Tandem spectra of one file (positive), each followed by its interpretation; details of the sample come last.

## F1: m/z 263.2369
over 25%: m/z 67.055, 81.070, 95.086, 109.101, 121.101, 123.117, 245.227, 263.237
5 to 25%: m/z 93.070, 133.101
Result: Ion formula C18H31O+; adduct and structure open. Likely class: Fatty Acyls. Eluted at 7.4 min.
Peak formulas, by exact mass: 67.055 = C5H7+; 81.070 = C6H9+; 93.070 = C7H9+; 95.086 = C7H11+; 109.101 = C8H13+; 121.101 = C9H13+; 123.117 = C9H15+; 133.101 = C10H13+; 245.227 = C18H29+ loss of H2O; 263.237 = C18H31O+ (precursor)

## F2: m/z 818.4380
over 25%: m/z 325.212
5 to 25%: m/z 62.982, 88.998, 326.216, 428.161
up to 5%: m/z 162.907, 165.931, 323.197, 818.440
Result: Not annotated. Eluted at 7.4 min.

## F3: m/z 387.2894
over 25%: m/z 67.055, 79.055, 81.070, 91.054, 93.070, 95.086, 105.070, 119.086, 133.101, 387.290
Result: Ion formula C25H39O3+; adduct and structure open. Eluted at 7.4 min.
Peak formulas, by exact mass: 67.055 = C5H7+; 79.055 = C6H7+; 81.070 = C6H9+; 91.054 = C7H7+; 93.070 = C7H9+; 95.086 = C7H11+; 105.070 = C8H9+; 119.086 = C9H11+; 133.101 = C10H13+; 387.290 = C25H39O3+ (precursor)

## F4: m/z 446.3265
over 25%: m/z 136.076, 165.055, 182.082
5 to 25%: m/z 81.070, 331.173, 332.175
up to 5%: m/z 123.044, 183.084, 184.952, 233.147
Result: Ion formula C27H44NO4+; adduct and structure open. Eluted at 7.5 min.
Peak formulas, by exact mass: 81.070 = C6H9+; 123.044 = C7H7O2+; 136.076 = C8H10NO+; 165.055 = C9H9O3+; 182.082 = C9H12NO3+

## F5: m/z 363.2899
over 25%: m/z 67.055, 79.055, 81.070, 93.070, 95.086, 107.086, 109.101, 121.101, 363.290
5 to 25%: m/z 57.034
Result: Ion formula C23H39O3+; adduct and structure open. Eluted at 7.5 min.
Peak formulas, by exact mass: 57.034 = C3H5O+; 67.055 = C5H7+; 79.055 = C6H7+; 81.070 = C6H9+; 93.070 = C7H9+; 95.086 = C7H11+; 107.086 = C8H11+; 109.101 = C8H13+; 121.101 = C9H13+; 363.290 = C23H39O3+ (precursor)

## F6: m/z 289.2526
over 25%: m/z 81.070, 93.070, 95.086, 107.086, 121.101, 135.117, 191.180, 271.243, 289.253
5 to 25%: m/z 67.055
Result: Ion formula C20H33O+; adduct and structure open. Eluted at 7.5 min.
Peak formulas, by exact mass: 67.055 = C5H7+; 81.070 = C6H9+; 93.070 = C7H9+; 95.086 = C7H11+; 107.086 = C8H11+; 121.101 = C9H13+; 135.117 = C10H15+; 191.180 = C14H23+ loss of C6H10O; 271.243 = C20H31+ loss of H2O; 289.253 = C20H33O+ (precursor)

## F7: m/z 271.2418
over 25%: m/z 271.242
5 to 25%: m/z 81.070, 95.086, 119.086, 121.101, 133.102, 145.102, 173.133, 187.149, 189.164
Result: Ion formula C20H31+; adduct and structure open. Eluted at 7.6 min.
Peak formulas, by exact mass: 81.070 = C6H9+; 95.086 = C7H11+; 119.086 = C9H11+; 121.101 = C9H13+; 133.102 = C10H13+; 145.102 = C11H13+; 173.133 = C13H17+ loss of C7H14; 187.149 = C14H19+ loss of C6H12; 189.164 = C14H21+ loss of C6H10; 271.242 = C20H31+ (precursor)

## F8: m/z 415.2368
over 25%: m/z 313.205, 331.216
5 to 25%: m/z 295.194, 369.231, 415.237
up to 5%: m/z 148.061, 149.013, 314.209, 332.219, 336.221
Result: Unassigned. Eluted at 7.6 min.

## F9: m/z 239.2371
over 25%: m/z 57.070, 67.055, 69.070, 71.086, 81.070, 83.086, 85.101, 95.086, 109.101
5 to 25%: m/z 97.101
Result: Ion formula C16H31O+; adduct and structure open. Likely class: Fatty Acyls. Eluted at 7.6 min.
Peak formulas, by exact mass: 57.070 = C4H9+; 67.055 = C5H7+; 69.070 = C5H9+; 71.086 = C5H11+; 81.070 = C6H9+; 83.086 = C6H11+; 85.101 = C6H13+; 95.086 = C7H11+; 97.101 = C7H13+; 109.101 = C8H13+

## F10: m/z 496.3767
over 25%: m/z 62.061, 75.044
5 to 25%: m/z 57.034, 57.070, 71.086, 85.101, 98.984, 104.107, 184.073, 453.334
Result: Ion formula C25H55NO6P+; adduct and structure open. Likely class: Glycerophospholipids. Eluted at 7.6 min.
Peak formulas, by exact mass: 57.034 = C3H5O+; 57.070 = C4H9+; 62.061 = C2H8NO+; 71.086 = C5H11+; 75.044 = C3H7O2+; 85.101 = C6H13+; 98.984 = H4O4P+; 104.107 = C5H14NO+; 184.073 = C5H15NO4P+; 453.334 = C23H50O6P+ loss of C2H5N

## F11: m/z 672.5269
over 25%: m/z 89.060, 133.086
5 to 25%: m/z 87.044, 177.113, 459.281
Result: Ion C34H74NO11+, likely [M+NH4]+ of C34H70O11; structure open. Likely class: Organooxygen compounds. Eluted at 7.6 min.
Possible structures for C34H70O11 [M+NH4]+ (probability): 28% CCCCCCCCCCCCCCOCCOCCOCCOCCOCCOCCOCCOCCOCCOCCO; 5% CCCCCCCCCCCCC(C)OCCOCCOCCOCCOCCOCCOCCOCCOCCOCCO (in silico); 67% other
Peak formulas, by exact mass: 87.044 = C4H7O2+; 89.060 = C4H9O2+; 133.086 = C6H13O3+; 177.113 = C8H17O4+; 459.281 = C20H43O11+

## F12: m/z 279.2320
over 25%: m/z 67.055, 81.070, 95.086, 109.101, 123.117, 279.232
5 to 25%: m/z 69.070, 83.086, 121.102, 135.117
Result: Ion formula C18H31O2+; adduct and structure open. Likely class: Fatty Acyls. Eluted at 7.7 min.
Peak formulas, by exact mass: 67.055 = C5H7+; 69.070 = C5H9+; 81.070 = C6H9+; 83.086 = C6H11+; 95.086 = C7H11+; 109.101 = C8H13+; 121.102 = C9H13+; 123.117 = C9H15+; 135.117 = C10H15+; 279.232 = C18H31O2+ (precursor)

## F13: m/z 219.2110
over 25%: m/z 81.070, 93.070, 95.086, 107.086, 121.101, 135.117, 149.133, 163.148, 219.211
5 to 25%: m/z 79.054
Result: Ion formula C16H27+; adduct and structure open. Eluted at 7.7 min.
Peak formulas, by exact mass: 79.054 = C6H7+; 81.070 = C6H9+; 93.070 = C7H9+; 95.086 = C7H11+; 107.086 = C8H11+; 121.101 = C9H13+ loss of C7H14; 135.117 = C10H15+ loss of C6H12; 149.133 = C11H17+ loss of C5H10; 163.148 = C12H19+ loss of C4H8; 219.211 = C16H27+ (precursor)

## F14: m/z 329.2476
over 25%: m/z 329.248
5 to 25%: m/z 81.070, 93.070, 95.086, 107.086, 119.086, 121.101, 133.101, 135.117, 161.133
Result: Ion formula C22H33O2+; adduct and structure open. Likely class: Fatty Acyls. Eluted at 7.7 min.
Peak formulas, by exact mass: 81.070 = C6H9+; 93.070 = C7H9+; 95.086 = C7H11+; 107.086 = C8H11+; 119.086 = C9H11+; 121.101 = C9H13+; 133.101 = C10H13+; 135.117 = C10H15+; 161.133 = C12H17+; 329.248 = C22H33O2+ (precursor)

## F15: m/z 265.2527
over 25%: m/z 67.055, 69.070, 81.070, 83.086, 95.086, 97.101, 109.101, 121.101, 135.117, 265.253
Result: Ion formula C18H33O+; adduct and structure open. Likely class: Fatty Acyls. Eluted at 7.7 min.
Peak formulas, by exact mass: 67.055 = C5H7+; 69.070 = C5H9+; 81.070 = C6H9+; 83.086 = C6H11+; 95.086 = C7H11+; 97.101 = C7H13+; 109.101 = C8H13+; 121.101 = C9H13+; 135.117 = C10H15+; 265.253 = C18H33O+ (precursor)

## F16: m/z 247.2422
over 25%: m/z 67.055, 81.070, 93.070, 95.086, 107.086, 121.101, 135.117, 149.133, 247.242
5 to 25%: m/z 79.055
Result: Ion formula C18H31+; adduct and structure open. Eluted at 7.8 min.
Peak formulas, by exact mass: 67.055 = C5H7+; 79.055 = C6H7+; 81.070 = C6H9+; 93.070 = C7H9+; 95.086 = C7H11+; 107.086 = C8H11+; 121.101 = C9H13+; 135.117 = C10H15+; 149.133 = C11H17+ loss of C7H14; 247.242 = C18H31+ (precursor)

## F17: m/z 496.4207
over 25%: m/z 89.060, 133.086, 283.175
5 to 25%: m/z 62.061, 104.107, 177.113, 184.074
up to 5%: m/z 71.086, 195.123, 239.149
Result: Ion C26H58NO7+, likely [M+NH4]+ of C26H54O7; structure open. Eluted at 7.8 min.
Possible structures for C26H54O7 [M+NH4]+ (probability): 30% 3,6,9,12,15,18-Hexaoxadotriacontan-1-ol, CCCCCCCCCCCCCCOCCOCCOCCOCCOCCOCCO; 7% CCCCCCCCCCCCC(C)OCCOCCOCCOCCOCCOCCO (in silico); 63% other
Peak formulas, by exact mass: 71.086 = C5H11+; 239.149 = C10H23O6+; 283.175 = C12H27O7+

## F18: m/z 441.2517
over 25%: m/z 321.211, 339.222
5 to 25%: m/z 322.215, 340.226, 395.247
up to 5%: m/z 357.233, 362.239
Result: Not annotated. Eluted at 7.8 min.

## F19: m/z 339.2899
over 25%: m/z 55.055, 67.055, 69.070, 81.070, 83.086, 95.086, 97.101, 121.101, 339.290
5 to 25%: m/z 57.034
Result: Ion formula C21H39O3+; adduct and structure open. Eluted at 7.8 min.
Peak formulas, by exact mass: 55.055 = C4H7+; 57.034 = C3H5O+; 67.055 = C5H7+; 69.070 = C5H9+; 81.070 = C6H9+; 83.086 = C6H11+; 95.086 = C7H11+; 97.101 = C7H13+; 121.101 = C9H13+; 339.290 = C21H39O3+ (precursor)

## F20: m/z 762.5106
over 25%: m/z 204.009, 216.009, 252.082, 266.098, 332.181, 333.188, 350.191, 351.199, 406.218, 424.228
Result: Unassigned. Eluted at 7.8 min.

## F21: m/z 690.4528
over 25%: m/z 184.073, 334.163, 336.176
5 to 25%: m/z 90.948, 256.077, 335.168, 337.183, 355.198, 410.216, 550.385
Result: Precursor ion composition C39H65NO7P+; no structure assigned. Eluted at 7.9 min.
Peak formulas, by exact mass: 184.073 = C5H15NO4P+; 256.077 = C18H10NO+; 336.176 = C25H22N+; 337.183 = C25H23N+•

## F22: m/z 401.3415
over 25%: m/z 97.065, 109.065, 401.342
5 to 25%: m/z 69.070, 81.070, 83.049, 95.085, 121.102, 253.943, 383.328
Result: Ion formula C27H45O2+; adduct and structure open. Eluted at 7.9 min.
Peak formulas, by exact mass: 69.070 = C5H9+; 81.070 = C6H9+; 83.049 = C5H7O+; 95.085 = C7H11+; 97.065 = C6H9O+; 109.065 = C7H9O+; 121.102 = C9H13+; 401.342 = C27H45O2+ (precursor)

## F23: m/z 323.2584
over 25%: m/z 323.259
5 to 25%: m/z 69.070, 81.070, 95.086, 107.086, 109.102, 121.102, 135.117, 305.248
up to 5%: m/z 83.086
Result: Ion formula C20H35O3+; adduct and structure open. Likely class: Hydroxy acids and derivatives. Eluted at 7.9 min.
Peak formulas, by exact mass: 69.070 = C5H9+; 81.070 = C6H9+; 83.086 = C6H11+; 95.086 = C7H11+; 107.086 = C8H11+; 109.102 = C8H13+; 121.102 = C9H13+; 135.117 = C10H15+; 305.248 = C20H33O2+ loss of H2O; 323.259 = C20H35O3+ (precursor)

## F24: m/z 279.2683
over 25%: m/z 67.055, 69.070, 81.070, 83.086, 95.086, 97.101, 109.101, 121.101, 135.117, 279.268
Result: Ion formula C19H35O+; adduct and structure open. Eluted at 8.1 min.
Peak formulas, by exact mass: 67.055 = C5H7+; 69.070 = C5H9+; 81.070 = C6H9+; 83.086 = C6H11+; 95.086 = C7H11+; 97.101 = C7H13+; 109.101 = C8H13+; 121.101 = C9H13+; 135.117 = C10H15+; 279.268 = C19H35O+ (precursor)

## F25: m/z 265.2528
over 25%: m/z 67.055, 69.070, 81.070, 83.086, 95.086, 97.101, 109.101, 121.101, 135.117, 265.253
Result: Ion formula C18H33O+; adduct and structure open. Likely class: Fatty Acyls. Eluted at 8.2 min.
Peak formulas, by exact mass: 67.055 = C5H7+; 69.070 = C5H9+; 81.070 = C6H9+; 83.086 = C6H11+; 95.086 = C7H11+; 97.101 = C7H13+; 109.101 = C8H13+; 121.101 = C9H13+; 135.117 = C10H15+; 265.253 = C18H33O+ (precursor)

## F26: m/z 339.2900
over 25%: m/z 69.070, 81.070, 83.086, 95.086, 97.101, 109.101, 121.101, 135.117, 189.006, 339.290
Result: C21H40O4, seen as [M+H-H2O]+: MG 18:1. Eluted at 8.3 min.
Peak formulas, by exact mass: 69.070 = C5H9+; 81.070 = C6H9+; 83.086 = C6H11+; 95.086 = C7H11+; 97.101 = C7H13+; 109.101 = C8H13+; 121.101 = C9H13+; 135.117 = C10H15+; 339.290 = C21H39O3+ (precursor)

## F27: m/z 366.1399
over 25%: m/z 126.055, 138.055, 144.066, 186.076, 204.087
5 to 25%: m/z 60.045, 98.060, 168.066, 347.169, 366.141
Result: Ion formula C14H24NO10+; adduct and structure open. Likely class: Organooxygen compounds. Eluted at 8.4 min.
Peak formulas, by exact mass: 60.045 = C2H6NO+; 98.060 = C5H8NO+; 126.055 = C6H8NO2+; 138.055 = C7H8NO2+; 144.066 = C6H10NO3+; 168.066 = C8H10NO3+; 186.076 = C8H12NO4+; 204.087 = C8H14NO5+; 366.141 = C14H24NO10+ (precursor)

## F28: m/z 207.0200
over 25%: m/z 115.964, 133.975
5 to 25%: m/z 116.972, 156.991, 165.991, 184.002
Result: Unknown. Eluted at 8.5 min.

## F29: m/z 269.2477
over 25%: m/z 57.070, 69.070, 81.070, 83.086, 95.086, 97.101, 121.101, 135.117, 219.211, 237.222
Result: Ion formula C17H33O2+; adduct and structure open. Likely class: Fatty Acyls. Eluted at 8.7 min.
Possible structures for C17H34O3 [M+H-H2O]+ (probability): 7% methyl 7-hydroxyhexadecanoate, CCCCCCCCCC(O)CCCCCC(=O)OC; 7% methyl 10-hydroxyhexadecanoate, CCCCCCC(O)CCCCCCCCC(=O)OC; 6% methyl 8-hydroxyhexadecanoate, CCCCCCCCC(O)CCCCCCC(=O)OC; 5% methyl 6-hydroxyhexadecanoate, CCCCCCCCCCC(O)CCCCC(=O)OC; 3% methyl 9-hydroxyhexadecanoate, CCCCCCCC(O)CCCCCCCC(=O)OC; 72% other
Peak formulas, by exact mass: 57.070 = C4H9+; 69.070 = C5H9+; 81.070 = C6H9+; 83.086 = C6H11+; 95.086 = C7H11+; 97.101 = C7H13+; 121.101 = C9H13+; 135.117 = C10H15+; 219.211 = C16H27+ loss of CH6O2; 237.222 = C16H29O+ loss of CH4O

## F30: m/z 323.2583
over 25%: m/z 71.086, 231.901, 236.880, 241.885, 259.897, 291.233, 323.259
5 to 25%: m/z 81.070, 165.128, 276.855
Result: Ion formula C20H35O3+; adduct and structure open. Eluted at 8.7 min.
Peak formulas, by exact mass: 71.086 = C5H11+; 81.070 = C6H9+; 165.128 = C11H17O+; 291.233 = C19H31O2+ loss of CH4O; 323.259 = C20H35O3+ (precursor)

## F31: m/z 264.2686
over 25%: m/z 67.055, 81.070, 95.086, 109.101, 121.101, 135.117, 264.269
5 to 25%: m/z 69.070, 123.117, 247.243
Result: Ion formula C18H34N+; adduct and structure open. Eluted at 8.8 min.
Peak formulas, by exact mass: 67.055 = C5H7+; 69.070 = C5H9+; 81.070 = C6H9+; 95.086 = C7H11+; 109.101 = C8H13+; 121.101 = C9H13+; 123.117 = C9H15+; 135.117 = C10H15+; 247.243 = C18H31+ loss of NH3; 264.269 = C18H34N+ (precursor)

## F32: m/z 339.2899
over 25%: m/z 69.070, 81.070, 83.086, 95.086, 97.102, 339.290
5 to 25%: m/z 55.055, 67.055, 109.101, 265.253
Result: Ion C21H39O3+, likely [M+H-H2O]+ of C21H40O4; structure open. Likely class: Glycerolipids. Eluted at 8.8 min.
Peak formulas, by exact mass: 55.055 = C4H7+; 67.055 = C5H7+; 69.070 = C5H9+; 81.070 = C6H9+; 83.086 = C6H11+; 95.086 = C7H11+; 97.102 = C7H13+; 109.101 = C8H13+; 265.253 = C18H33O+ loss of C3H6O2; 339.290 = C21H39O3+ (precursor)

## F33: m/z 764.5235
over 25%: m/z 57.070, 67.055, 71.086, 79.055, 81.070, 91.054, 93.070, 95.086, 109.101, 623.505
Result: Lipid: PE 38:6 (C43H74NO8P, [M+H]+). Eluted at 8.8 min.
Peak formulas, by exact mass: 57.070 = C4H9+; 67.055 = C5H7+; 71.086 = C5H11+; 79.055 = C6H7+; 81.070 = C6H9+; 91.054 = C7H7+; 93.070 = C7H9+; 95.086 = C7H11+; 109.101 = C8H13+; 623.505 = C41H67O4+

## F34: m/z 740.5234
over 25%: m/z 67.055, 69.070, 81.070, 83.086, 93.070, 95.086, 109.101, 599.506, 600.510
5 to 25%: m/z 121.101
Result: Level 3: PE 36:4 | C41H74NO8P | [M+H]+. Eluted at 8.9 min.
Peak formulas, by exact mass: 67.055 = C5H7+; 69.070 = C5H9+; 81.070 = C6H9+; 83.086 = C6H11+; 93.070 = C7H9+; 95.086 = C7H11+; 109.101 = C8H13+; 121.101 = C9H13+; 599.506 = C39H67O4+

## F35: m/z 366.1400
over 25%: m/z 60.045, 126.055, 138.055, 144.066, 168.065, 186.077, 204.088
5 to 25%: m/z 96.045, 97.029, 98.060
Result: Ion formula C14H24NO10+; adduct and structure open. Likely class: Organooxygen compounds. Eluted at 8.9 min.
Peak formulas, by exact mass: 60.045 = C2H6NO+; 96.045 = C5H6NO+; 97.029 = C5H5O2+; 98.060 = C5H8NO+; 126.055 = C6H8NO2+; 138.055 = C7H8NO2+; 144.066 = C6H10NO3+; 168.065 = C8H10NO3+; 186.077 = C8H12NO4+; 204.088 = C8H14NO5+

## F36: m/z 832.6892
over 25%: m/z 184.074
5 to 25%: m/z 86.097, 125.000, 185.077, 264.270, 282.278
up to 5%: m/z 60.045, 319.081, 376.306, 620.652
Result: Unassigned. Eluted at 9.0 min.

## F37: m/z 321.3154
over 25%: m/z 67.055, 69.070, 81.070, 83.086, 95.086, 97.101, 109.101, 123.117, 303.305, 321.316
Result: Ion formula C22H41O+; adduct and structure open. Likely class: Fatty Acyls. Eluted at 9.0 min.
Peak formulas, by exact mass: 67.055 = C5H7+; 69.070 = C5H9+; 81.070 = C6H9+; 83.086 = C6H11+; 95.086 = C7H11+; 97.101 = C7H13+; 109.101 = C8H13+; 123.117 = C9H15+; 303.305 = C22H39+ loss of H2O; 321.316 = C22H41O+ (precursor)

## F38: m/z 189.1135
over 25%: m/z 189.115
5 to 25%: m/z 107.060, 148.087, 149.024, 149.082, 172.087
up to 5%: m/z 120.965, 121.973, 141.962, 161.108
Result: Ion formula C10H13N4+; adduct and structure open. Eluted at 9.0 min.
Peak formulas, by exact mass: 107.060 = C6H7N2+ loss of C4H6N2; 148.087 = C8H10N3+ loss of C2H3N; 149.082 = C7H9N4+ loss of C3H4; 172.087 = C10H10N3+ loss of NH3; 189.115 = C10H13N4+ (precursor)

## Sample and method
Organism or sample type: Mus musculus
Acquired on: Q Exactive
Method: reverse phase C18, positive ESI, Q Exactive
Extract: methanol-water (1:1)
Study: ABX 3D Mouse Plates 1-16
